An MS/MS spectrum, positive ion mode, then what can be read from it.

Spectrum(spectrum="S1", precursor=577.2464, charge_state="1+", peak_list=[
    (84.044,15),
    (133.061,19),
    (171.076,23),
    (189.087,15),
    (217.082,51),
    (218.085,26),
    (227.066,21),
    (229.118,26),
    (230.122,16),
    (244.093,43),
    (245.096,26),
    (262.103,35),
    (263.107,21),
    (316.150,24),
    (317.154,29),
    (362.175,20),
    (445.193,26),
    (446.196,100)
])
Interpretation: Main product ions: 445.193 C18H29N4O9+, 262.103 C9H16N3O6+, 244.093 C9H14N3O5+, 217.082 C8H13N2O5+. Likely formula C22H36N6O12 ([M+H]+, ion C22H37N6O12+). Estimated probability 0.98. RT = 1.5 min

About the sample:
Organism or sample type: Escherichia coli
MS platform: Orbitrap Fusion Lumos
Study design: Escherichia coli BL21(DE3) expressing a Bifidobacterium bile salt hydrolase is grown overnight with bile acids. Two sets were tested: unconjugated cholic and deoxycholic acid (CD) and conjugated taurocholic and glycocholic acid (TG). Untreated cultures and medium-only controls are included.
Preparation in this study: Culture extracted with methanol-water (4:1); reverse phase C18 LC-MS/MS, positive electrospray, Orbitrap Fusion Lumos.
This injection: genotype: expressing Bifidobacterium bile salt hydrolase; strain: BL21(DE3); bile acid set: unconjugated (CD); method: C18 reverse phase, positive ESI, Orbitrap Fusion Lumos; extract: methanol-water (4:1); treatment: untreated; material: bacterial culture
Dataset: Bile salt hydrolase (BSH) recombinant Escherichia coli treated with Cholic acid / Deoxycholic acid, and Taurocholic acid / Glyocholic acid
